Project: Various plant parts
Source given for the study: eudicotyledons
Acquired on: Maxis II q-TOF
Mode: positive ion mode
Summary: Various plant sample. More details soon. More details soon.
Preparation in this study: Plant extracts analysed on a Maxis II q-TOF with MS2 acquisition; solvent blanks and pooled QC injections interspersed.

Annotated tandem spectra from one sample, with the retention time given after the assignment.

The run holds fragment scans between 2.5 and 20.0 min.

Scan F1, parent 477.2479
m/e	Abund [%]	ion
418.229	14.7
417.225	100.0	C24H33O6+ (C2H4O2 lost)
399.211	6.2
375.213	5.1	C22H31O5+
357.204	26.9	C22H29O4+
339.193	15.8	C22H27O3+
315.193	7.7	C20H27O3+
298.188	10.0
297.181	61.2
279.173	38.9	C20H23O+
269.188	19.8	C19H25O+
255.172	16.0	C18H23O+
251.176	8.0
239.141	15.2	C17H19O+
237.161	15.6
221.131	12.4	C17H17+
213.128	4.8
211.149	11.5	C16H19+
209.119	10.6
201.126	5.4	C14H17O+
197.129	6.1
189.126	8.4	C13H17O+
187.113	9.6
179.108	4.4
171.114	6.9
167.104	6.2
161.094	10.1
159.114	5.2
157.100	7.8	C12H13+
149.097	11.5
147.081	12.3
145.098	5.1
135.081	8.0	C9H11O+
133.102	8.9
121.101	5.2
83.086	6.4
ID: C26H37O8+; most likely C26H36O8 as [M+H]+. No structure assigned. Class: Prenol lipids. Confidence 0.98. It comes off at 5.8 min.

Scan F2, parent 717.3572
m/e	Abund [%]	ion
717.354	14.1	C37H53N2O12+ (precursor)
657.327	14.7	C36H49O11+ (CH4N2O lost)
493.352	25.9	C29H49O6+
487.326	20.6	C26H47O8+
475.342	14.5
471.256	12.2
463.308	33.1	C30H41NO3+•
447.383	15.0
423.278	33.3	C27H37NO3+•
417.221	43.1	C19H33N2O8+
391.275	13.4	C26H35N2O+
383.247	15.9	C27H31N2+
349.234	15.0
339.190	12.2	C17H27N2O5+
333.243	26.1
315.234	14.1
309.203	19.0	C18H29O4+
285.148	12.2	C18H21O3+
275.203	24.5
229.186	12.0
229.146	100.0	C15H19NO+•
206.091	13.6
205.158	14.3	C14H21O+
201.159	15.4	C10H21N2O2+
185.082	12.2
184.070	15.6
159.116	22.2	C12H15+
157.105	24.3
149.123	12.7
149.090	23.8
139.115	16.8
131.869	14.3
111.072	16.1
109.099	14.5
95.084	14.1
93.067	15.0
ID: Ion formula C37H53N2O12+; adduct and structure open. This ion alone may not settle the call. Confidence 0.91. It comes off at 4.3 min.

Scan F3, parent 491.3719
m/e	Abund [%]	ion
491.368	13.3	C30H51O5+ (precursor)
474.363	20.0
473.361	100.0	C30H49O4+ (H2O lost)
457.366	18.4
456.354	8.4
455.351	43.5	C30H47O3+ (2 H2O lost)
445.363	6.3	C29H49O3+ (CH2O2 lost)
439.354	14.9
437.342	4.5	C30H45O2+ (3 H2O lost)
427.356	4.0	C29H47O2+ (CH2O2 + H2O lost)
421.343	6.7
412.367	4.9
411.361	28.3	C29H47O+ (CH4O4 lost)
337.238	13.7	C20H33O4+
301.255	6.8
205.159	7.7	C14H21O+
191.143	45.3	C13H19O+
189.162	4.2	C14H21+
179.143	8.4	C12H19O+
175.148	11.0	C13H19+
173.131	4.8
165.127	6.4	C11H17O+
163.147	4.5	C12H19+
161.132	16.4	C12H17+
149.133	4.4	C11H17+
147.116	10.8	C11H15+
135.118	5.7
133.102	4.0
123.117	8.5	C9H15+
121.101	22.0
109.101	7.4	C8H13+
95.086	4.5	C7H11+
ID: Ion formula probably C30H51O5+. Confidence 0.76. It comes off at 3.7 min.

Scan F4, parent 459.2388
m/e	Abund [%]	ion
459.235	44.0	C26H35O7+ (precursor)
441.375	10.1
440.358	9.4
400.220	15.1
399.218	38.1	C24H31O5+ (C2H4O2 lost)
357.204	15.6	C22H29O4+
339.190	35.4
311.200	8.4	C21H27O2+
298.178	6.6
297.183	100.0	C20H25O2+
280.180	6.0
279.171	80.0
271.175	8.6
269.190	17.4	C19H25O+
251.176	23.8
237.162	9.6	C18H21+
229.116	6.0
223.055	6.0
211.143	5.4
211.112	6.4	C15H15O+
209.135	7.0
203.106	5.9	C13H15O2+
201.161	7.8
201.094	5.2
199.101	6.2
191.185	6.9
171.118	25.6
161.096	8.4	C11H13O+
153.091	7.9	C9H13O2+
147.084	5.3
145.101	6.8	C11H13+
137.101	10.8
121.102	24.9
109.100	50.7	C8H13+
107.082	5.7
93.070	5.4	C7H9+
ID: Ion formula C26H35O7+; adduct and structure open. Confidence 0.99. It comes off at 5.7 min.

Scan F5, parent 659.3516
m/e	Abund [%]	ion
582.276	10.6
523.271	12.1
420.247	13.2
403.219	18.5
399.218	31.8	C24H31O5+
357.194	14.1	C24H25N2O+
339.192	32.4
313.209	14.4
313.178	17.2	C20H25O3+
311.199	10.6	C21H27O2+
298.187	37.2	C15H26N2O4+•
297.182	59.0	C20H25O2+
283.175	9.2	C12H27O7+
281.184	38.4	C15H25N2O3+
280.175	20.0	C12H26NO6+
279.180	33.6	C13H27O6+
277.151	10.7
270.191	27.1
269.193	11.8
257.112	20.3	C11H17N2O5+
252.180	56.1	C11H26NO5+
251.217	10.4
251.180	100.0	C19H23+
240.144	11.9	C9H22NO6+
227.145	11.0
225.128	14.1	C16H17O+
223.146	9.5	C17H19+
213.123	16.5	C10H17N2O3+
209.132	39.5	C16H17+
199.108	10.2	C9H15N2O3+
197.141	11.9
196.119	15.4	C10H16N2O2+•
195.108	10.6
173.093	13.3
171.121	12.0
105.032	57.8
ID: Ion formula C35H51N2O10+; adduct and structure open. This ion alone may not settle the call. Confidence 0.91. It comes off at 5.6 min.

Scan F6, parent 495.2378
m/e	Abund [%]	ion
495.236	88.0	C29H35O7+ (precursor)
459.381	7.6
441.388	4.1
402.342	5.3
401.341	12.7
395.184	8.0	C24H27O5+
384.335	10.1
383.329	22.8
365.325	4.0
335.169	4.6
314.178	12.2
313.177	100.0	C20H25O3+
297.186	5.5	C20H25O2+
296.172	5.9
295.169	43.2	C20H23O2+
277.158	12.8	C20H21O+
267.175	9.8	C19H23O+
253.122	4.4	C17H17O2+
251.143	14.1	C18H19O+
249.158	5.1
217.123	5.0	C14H17O2+
191.178	5.9	C14H23+
163.147	4.9	C12H19+
161.133	6.7
109.100	8.5	C8H13+
105.032	6.2	C7H5O+
ID: Ion formula C29H35O7+; adduct and structure open. Confidence 0.94. It comes off at 6.4 min.

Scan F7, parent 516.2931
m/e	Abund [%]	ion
421.235	9.9	C27H33O4+ (C2H9NO3 lost)
359.219	10.3	C22H31O4+
317.211	7.9	C20H29O3+
313.183	4.2
300.203	15.7
299.199	100.0	C20H27O2+
281.187	18.7	C20H25O+
271.207	10.0
175.111	5.5	C12H15O+
105.033	12.2	C7H5O+
ID: C29H42NO7+; most likely C29H38O7 as [M+NH4]+. No structure assigned. Confidence 0.99. It comes off at 2.6 min.

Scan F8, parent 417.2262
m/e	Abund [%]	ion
417.226	100.0	C24H33O6+ (precursor)
399.321	12.5
398.307	11.1
389.233	11.6	C23H33O5+ (CO lost)
359.188	11.0
357.203	22.7	C22H29O4+ (C2H4O2 lost)
315.193	13.7	C20H27O3+
298.184	13.5
297.185	48.2	C20H25O2+
279.173	28.6	C20H23O+
269.194	15.6
255.182	16.4
239.138	12.7
237.159	18.1
221.128	20.2
211.148	16.8	C16H19+
209.125	11.1
201.124	11.4
189.127	15.2	C13H17O+
175.112	22.8	C12H15O+
173.117	11.3	C9H17O3+
167.104	21.7
161.095	29.0	C11H13O+
159.117	32.0	C12H15+
157.101	13.2	C12H13+
147.119	15.1
147.079	18.0	C10H11O+
145.100	15.0	C11H13+
143.084	19.5	C11H11+
135.115	12.0
135.082	24.7
133.102	17.7
131.086	10.8	C10H11+
121.102	15.4
107.086	17.7	C8H11+
93.069	21.9	C7H9+
ID: Ion formula C24H33O6+; adduct and structure open. Confidence 0.99. It comes off at 5.6 min.

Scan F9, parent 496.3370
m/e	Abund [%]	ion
496.337	100.0	C24H51NO7P+ (precursor)
478.333	3.7
418.232	1.9
417.217	2.3
315.198	2.9
297.184	4.9
269.184	1.6
257.152	2.0
208.132	2.3	C12H18NO2+
207.116	1.8	C16H15+
201.162	2.1	C15H21+
199.142	1.8
184.072	27.8	C5H15NO4P+
175.109	1.9
167.104	1.5
165.095	2.4
161.104	2.0
159.117	4.5	C12H15+
157.101	2.1	C12H13+
155.083	1.6	C5H16O3P+
145.100	5.9	C11H13+
136.051	1.8
135.113	1.9
133.101	4.1
125.099	5.4
119.083	2.2
117.078	1.7
111.079	1.9
109.099	1.8
109.065	2.1	C7H9O+
107.085	6.4	C8H11+
104.106	14.6	C5H14NO+
95.085	2.7	C7H11+
93.071	2.6
81.087	1.5
81.070	2.7	C6H9+
ID: Lipid: LPC 16:0 (C24H50NO7P, [M+H]+). It comes off at 5.6 min.

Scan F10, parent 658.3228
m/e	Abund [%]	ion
581.262	6.9
419.217	6.8
401.213	9.9
399.214	15.4	C24H31O5+
373.214	17.6	C26H29O2+
357.205	13.0	C22H29O4+
339.195	22.1	C22H27O3+
315.188	6.6
314.181	6.3	C12H28NO8+
313.171	6.8
311.208	13.0	C17H29NO4+•
311.150	7.3
298.184	8.1
297.183	63.6	C20H25O2+
279.174	53.8	C20H23O+
270.190	10.2
269.190	27.2	C19H25O+
261.162	7.5	C20H21+
252.186	6.3
251.178	100.0	C19H23+
229.150	15.6
227.138	8.4
213.126	9.3	C15H17O+
210.135	6.3
209.132	32.4	C16H17+
199.140	7.8
195.115	11.1	C15H15+
183.117	6.4	C14H15+
173.094	9.5	C12H13O+
159.116	15.4	C12H15+
157.105	11.2
145.102	7.4
135.077	6.8
109.101	7.7	C8H13+
105.034	41.7	C7H5O+
102.089	6.3
ID: C35H48NO11+; most likely C35H44O11 as [M+NH4]+. No structure assigned. Confidence 0.91. It comes off at 5.7 min.

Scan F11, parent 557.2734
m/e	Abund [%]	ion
480.248	9.0
357.200	13.2
315.192	55.5
299.201	18.2	C20H27O2+
298.184	8.6
297.181	87.6
287.197	25.7
279.172	40.6	C20H23O+
273.183	35.8	C18H25O2+
270.190	11.8
269.188	55.4	C19H25O+
255.174	100.0	C18H23O+
251.179	21.0	C19H23+
239.143	9.0	C17H19O+
237.163	12.9	C18H21+
237.126	18.5	C17H17O+
229.123	20.2	C15H17O2+
227.145	14.4
225.125	9.5
213.149	10.5
213.123	13.0
211.113	16.2
209.135	17.8
199.110	9.2	C14H15O+
195.115	23.3	C15H15+
185.131	11.0	C14H17+
181.086	17.8	C10H13O3+
163.073	11.8
161.132	13.0	C12H17+
159.116	8.4	C12H15+
147.115	11.9
137.059	8.7	C8H9O2+
107.086	9.7	C8H11+
107.048	24.6	C7H7O+
105.070	9.2	C8H9+
105.033	39.6	C7H5O+
ID: C31H41O9+; most likely C31H40O9 as [M+H]+. No structure assigned. Confidence 0.93. It comes off at 4.8 min.

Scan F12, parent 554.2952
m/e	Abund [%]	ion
513.352	4.0
418.229	15.4
417.225	100.0	C24H33O6+
357.203	7.8	C22H29O4+
315.192	5.5	C20H27O3+
297.184	11.1	C20H25O2+
279.173	5.5	C20H23O+
269.190	4.9	C19H25O+
167.110	5.8
ID: C28H44NO10+; most likely C28H40O10 as [M+NH4]+. No structure assigned. Confidence 0.94. It comes off at 3.6 min.

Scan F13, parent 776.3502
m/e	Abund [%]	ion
699.304	12.6	C33H49NO15+•
640.281	7.2
619.275	10.9	C32H43O12+
597.267	8.8	C33H41O10+
577.263	15.1	C30H41O11+
535.253	7.8	C28H39O10+
519.222	6.9	C27H35O10+
517.231	19.2	C27H35NO9+•
499.228	15.9	C28H35O8+
475.232	22.9	C26H35O8+
457.219	43.3	C26H33O7+
439.199	8.3
417.213	8.8
416.221	6.9	C27H30NO3+
415.205	39.9	C31H27O+
399.190	8.7
397.201	30.7	C24H29O5+
373.202	13.6	C25H27NO2+•
356.192	14.7
355.190	61.9	C22H27O4+
337.174	45.8
331.190	7.2	C20H27O4+
313.175	29.9
309.175	10.4
296.172	11.7
295.167	100.0	C20H23O2+
285.183	9.1	C19H25O2+
277.157	43.6	C20H21O+
267.166	22.1
259.149	12.7	C20H19+
251.143	7.5	C18H19O+
249.155	14.9
239.095	9.7
171.120	9.4
167.104	7.8
105.033	38.4	C7H5O+
ID: Ion formula C39H54NO15+; adduct and structure open. Confidence 0.99. It comes off at 4.7 min.

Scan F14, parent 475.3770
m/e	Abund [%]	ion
475.376	22.0	C30H51O4+ (precursor)
458.371	27.7
457.367	100.0	C30H49O3+ (H2O lost)
440.374	7.1
439.353	66.6	C30H47O2+ (2 H2O lost)
429.355	4.5
421.346	11.9	C30H45O+ (3 H2O lost)
411.364	25.7
401.354	5.4
393.349	6.4	C29H45+ (CH6O4 lost)
357.179	4.5
321.239	10.2
315.271	5.5
219.173	8.9	C15H23O+
217.192	8.3
217.158	5.5	C15H21O+
205.192	7.5
205.159	10.7	C14H21O+
201.163	5.8	C15H21+
191.181	7.8
191.143	20.5	C13H19O+
189.164	8.0	C14H21+
187.151	5.0
179.143	5.8	C12H19O+
177.160	4.6
175.150	11.4
165.127	10.2	C11H17O+
163.149	8.2
161.133	17.3	C12H17+
149.132	7.0	C11H17+
147.118	10.7
135.115	6.6	C10H15+
123.119	8.0
121.100	23.7
109.100	7.8	C8H13+
107.082	7.1
ID: C30H51O4+; most likely C30H50O4 as [M+H]+. No structure assigned. Confidence 0.90. It comes off at 3.3 min.

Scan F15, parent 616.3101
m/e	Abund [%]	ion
479.244	5.7
357.204	31.7	C22H29O4+
355.191	9.9	C22H27O4+
315.193	53.9	C20H27O3+
314.178	8.9
313.180	82.6	C20H25O3+
298.183	13.6
297.185	100.0	C20H25O2+
295.170	16.7	C20H23O2+
279.172	29.8	C20H23O+
270.194	11.2
269.189	64.4	C19H25O+
267.173	9.6	C19H23O+
257.153	21.5	C17H21O2+
251.181	29.8
241.194	14.3	C18H25+
239.143	8.1	C17H19O+
229.156	16.2
227.143	37.9	C16H19O+
213.127	11.9	C15H17O+
211.143	16.9
209.132	15.2	C16H17+
201.088	10.5
197.134	29.0
195.115	8.5
191.106	7.7	C12H15O2+
185.133	6.1
175.111	5.5	C12H15O+
173.094	8.3
169.100	6.1	C13H13+
163.110	6.5	C11H15O+
161.096	7.4	C11H13O+
157.098	7.5
149.098	5.9
145.102	19.9
105.032	26.6	C7H5O+
ID: C33H46NO10+; most likely C33H42O10 as [M+NH4]+. No structure assigned. Confidence 0.98. It comes off at 3.2 min.

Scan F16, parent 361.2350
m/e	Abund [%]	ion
361.235	17.1	C22H33O4+ (precursor)
301.215	54.1	C20H29O2+ (C2H4O2 lost)
283.204	81.5	C20H27O+ (C2H6O3 lost)
273.220	16.1	C19H29O+ (C3H4O3 lost)
255.212	15.9
255.174	8.6	C18H23O+
244.182	13.5	C17H24O+•
243.175	100.0	C17H23O+
229.160	8.6
227.174	10.1
227.143	30.2	C16H19O+
215.183	9.6
213.166	19.3
213.124	21.8
201.133	12.3
199.144	10.9
187.145	8.9
187.112	18.0
177.092	13.8
175.114	32.5
173.091	17.0
171.121	9.9
163.148	15.0	C12H19+
163.076	14.0	C10H11O2+
159.130	10.4
157.101	13.0	C12H13+
155.107	8.9	C9H15O2+
150.137	9.0
135.115	13.2
123.117	82.9	C9H15+
119.086	8.9
109.103	18.2
105.070	11.0	C8H9+
95.085	11.2	C7H11+
93.069	10.0	C7H9+
81.069	16.7	C6H9+
ID: Ion formula C22H33O4+; adduct and structure open. Confidence 1.00. It comes off at 3.2 min.

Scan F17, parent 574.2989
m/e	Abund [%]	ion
539.260	8.5	C31H39O8+ (H2O + NH3 lost)
521.251	7.1	C31H37O7+ (2 H2O + NH3 lost)
497.258	9.6
479.236	10.8
437.232	14.9	C27H33O5+
419.217	26.6
391.227	10.2	C26H31O3+
375.215	7.4	C22H31O5+
357.197	12.0
339.193	7.2	C22H27O3+
315.195	38.1	C20H27O3+
298.189	12.0
297.183	100.0	C20H25O2+
287.196	16.6
279.173	59.8	C20H23O+
269.189	72.5	C19H25O+
257.149	7.3
255.174	12.6	C18H23O+
251.179	19.9	C19H23+
241.200	8.6
241.122	7.7	C16H17O2+
239.141	7.5	C17H19O+
227.143	31.6	C16H19O+
213.127	23.8	C15H17O+
211.147	7.5	C16H19+
209.133	15.8
199.111	7.0	C14H15O+
195.118	8.1
187.147	7.1	C14H19+
175.110	8.5	C12H15O+
173.130	11.5
161.097	15.9
145.101	16.1	C11H13+
137.096	8.9	C9H13O+
105.046	11.0
105.032	28.2	C7H5O+
ID: C31H44NO9+; most likely C31H40O9 as [M+NH4]+. No structure assigned. Confidence 0.95. It comes off at 4.4 min.
Ranked candidates for C31H40O9 [M+NH4]+: CC(=O)OC1CC(O)C(C)=CC2C(OC(=O)c3ccccc3)C(C)CC2(OC(C)=O)C(=O)C(C)=CC(O)C1(C)C: 22% | not listed: 78%
